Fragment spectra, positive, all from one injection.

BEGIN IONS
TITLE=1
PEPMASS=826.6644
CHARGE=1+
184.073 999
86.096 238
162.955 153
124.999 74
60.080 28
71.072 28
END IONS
Lipid: PC O-40:3 (C48H92NO7P, [M+H]+). Sum composition; the individual chains are not resolved. tR 1029 s.
Assigned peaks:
  86.096 C5H12N+
  124.999 C2H6O4P+
  184.073 C5H15NO4P+

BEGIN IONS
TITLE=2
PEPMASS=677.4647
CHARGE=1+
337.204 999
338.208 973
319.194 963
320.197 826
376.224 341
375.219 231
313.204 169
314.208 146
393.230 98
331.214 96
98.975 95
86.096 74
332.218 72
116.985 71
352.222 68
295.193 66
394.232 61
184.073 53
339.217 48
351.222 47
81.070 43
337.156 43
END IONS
Unknown. tR 1044 s.

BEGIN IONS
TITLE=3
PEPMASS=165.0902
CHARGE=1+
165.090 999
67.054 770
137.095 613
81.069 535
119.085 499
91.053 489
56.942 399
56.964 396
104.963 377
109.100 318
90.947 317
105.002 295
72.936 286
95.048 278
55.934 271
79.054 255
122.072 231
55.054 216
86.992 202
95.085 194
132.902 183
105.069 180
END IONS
Ion formula C10H13O2+; adduct and structure open. Estimated probability 1.00. tR 1150 s.
Chance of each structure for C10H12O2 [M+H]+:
  CC1=C2CCC(C)C=C2OC1=O (0.07)
  3-oxatricyclo[6.2.1.02,7]undec-9-en-4-one, O=C1CCC2C3C=CC(C3)C2O1 (0.04)
  none of these (0.89)
Assigned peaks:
  55.054 C4H7+ loss of C6H6O2
  67.054 C5H7+ loss of C5H6O2
  79.054 C6H7+ loss of C4H6O2
  81.069 C6H9+ loss of C4H4O2
  91.053 C7H7+ loss of C3H6O2
  95.048 C6H7O+ loss of C4H6O
  95.085 C7H11+ loss of C3H2O2
  105.069 C8H9+ loss of C2H4O2
  109.100 C8H13+ loss of C2O2
  119.085 C9H11+ loss of CH2O2
  122.072 C8H10O+•
  137.095 C9H13O+ loss of CO
  165.090 C10H13O2+ precursor

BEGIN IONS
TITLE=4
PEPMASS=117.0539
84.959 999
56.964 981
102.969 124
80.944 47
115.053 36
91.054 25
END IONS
Unassigned. tR 1098 s.

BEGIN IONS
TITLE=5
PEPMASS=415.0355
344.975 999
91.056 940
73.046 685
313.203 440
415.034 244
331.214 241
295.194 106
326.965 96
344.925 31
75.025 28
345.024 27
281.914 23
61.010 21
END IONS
Unassigned. tR 1144 s.

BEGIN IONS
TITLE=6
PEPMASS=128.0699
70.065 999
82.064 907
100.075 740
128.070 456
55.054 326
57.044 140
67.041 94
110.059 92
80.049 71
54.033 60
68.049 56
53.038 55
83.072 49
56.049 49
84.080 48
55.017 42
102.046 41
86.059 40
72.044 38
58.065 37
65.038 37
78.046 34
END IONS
Unassigned. tR 1146 s.

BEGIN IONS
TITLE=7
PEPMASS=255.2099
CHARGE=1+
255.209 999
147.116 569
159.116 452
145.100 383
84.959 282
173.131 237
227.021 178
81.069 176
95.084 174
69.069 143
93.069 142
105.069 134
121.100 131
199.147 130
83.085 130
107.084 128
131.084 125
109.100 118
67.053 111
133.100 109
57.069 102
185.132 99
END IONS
Ion formula C19H27+; adduct and structure open. Class: Steroids and steroid derivatives. Estimated probability 1.00. tR 1066 s.
Chance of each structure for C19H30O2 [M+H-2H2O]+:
  CC12C=CCC1C1C(O)CC3CC(O)CCC3(C)C1CC2 (0.10)
  none of these (0.90)
Assigned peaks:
  57.069 C4H9+ loss of C15H18
  67.053 C5H7+ loss of C14H20
  69.069 C5H9+ loss of C14H18
  81.069 C6H9+ loss of C13H18
  83.085 C6H11+ loss of C13H16
  93.069 C7H9+ loss of C12H18
  95.084 C7H11+ loss of C12H16
  105.069 C8H9+ loss of C11H18
  107.084 C8H11+ loss of C11H16
  109.100 C8H13+ loss of C11H14
  121.100 C9H13+ loss of C10H14
  131.084 C10H11+ loss of C9H16
  133.100 C10H13+ loss of C9H14
  145.100 C11H13+ loss of C8H14
  147.116 C11H15+ loss of C8H12
  159.116 C12H15+ loss of C7H12
  173.131 C13H17+ loss of C6H10
  185.132 C14H17+ loss of C5H10
  199.147 C15H19+ loss of C4H8
  255.209 C19H27+ precursor

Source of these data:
Organism or sample type: Homo sapiens
Mass spectrometer: Orbitrap Fusion Lumos
Study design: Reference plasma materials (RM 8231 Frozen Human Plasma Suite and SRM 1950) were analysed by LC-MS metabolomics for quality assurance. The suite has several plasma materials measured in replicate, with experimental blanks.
Extract: cold ethanol protein precipitation
Method: C18 HSS T3, positive mode
Group: suite 3 material B
Material: plasma (NIST RM 8231 suite)
Title: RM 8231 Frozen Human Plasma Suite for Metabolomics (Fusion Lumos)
